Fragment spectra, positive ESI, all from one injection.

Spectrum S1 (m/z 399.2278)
vs, above 50% of base peak: m/z 168.1020 [C9H14NO2+]
s, 15-50%: m/z 107.0492 [C7H7O+] / 293.1855 [C16H25N2O3+ (loss of C7H6O)] / 108.0808 [C7H10N+] / 275.1751 [C16H23N2O2+ (loss of C7H8O2)]
m, 4-15%: m/z 150.0913 [C9H12NO+] / 274.1435 [C16H20NO3+ (loss of C7H11NO)]
w, below 4%: m/z 169.1056 / 126.0912
Identity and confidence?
C23H31N2O4+; most likely C23H30N2O4 as [M+H]+. No structure assigned. Estimated probability 0.85. Elutes at 258 s.

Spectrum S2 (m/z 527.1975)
vs, above 50% of base peak: m/z 331.0807 [C18H16FO3S+ (loss of C6H12N8)]
s, 15-50%: m/z 411.2203 / 429.2300
m, 4-15%: m/z 527.2050 / 447.2424 [C24H28FN8+ (loss of SO3)] / 332.0863 / 393.2111 / 315.0492 [C17H12FO3S+]
w, below 4%: m/z 316.0573 / 509.1887 / 256.2070
What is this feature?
Precursor ion composition C24H28FN8O3S+; no structure assigned. Elutes at 259 s.

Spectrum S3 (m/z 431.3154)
vs, above 50% of base peak: m/z 413.3044 [C27H41O3+ (loss of H2O)]
s, 15-50%: m/z 159.1168 [C12H15+] / 255.2102 [C19H27+ (loss of C8H16O4)] / 147.1167 [C11H15+] / 95.0856 [C7H11+] / 93.0699 [C7H9+] / 81.0702 [C6H9+] / 107.0852 [C8H11+] / 109.1017 [C8H13+] / 271.2065 [C19H27O+ (loss of C8H16O3)] / 173.1329 [C13H17+] / 145.1012 [C11H13+] / 241.1923 / 395.2950 [C27H39O2+ (loss of 2 H2O)]
What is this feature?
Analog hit: Muricholic acid | CC(CCC(=O)O)C1CCC2C3C(O)C(O)C4CC(O)CCC4(C)C3CCC12C | [M+H-2H2O]+ | delta +58.0419 | +C3H6O. Ion formula C27H43O4+. Treat the relationship as a lead only. Elutes at 276 s.

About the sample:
Species: Mus musculus
MS platform: Q Exactive
Study design: Fecal metabolomics of male C57BL/6N mice in a sleep deprivation and social defeat stress study, sampled at four time points (surgery, pre-sleep deprivation, post-stress, necropsy). Mice received either MV or BBS treatment, and control groups include ad libitum sleep and home cage animals.
Sleep: ad libitum
Extract: methanol-water (1:1)
Treatment: BBS (control)
Strain: C57BL/6N
Material: stool
Latitude and longitude as deposited: 42.06 N, 87.67 W
Method: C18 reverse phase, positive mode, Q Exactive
Time: surgery
Dataset: ONR Primary - Stool
Tags: sleep, GNPS, ONR, Stool, Metabolomics
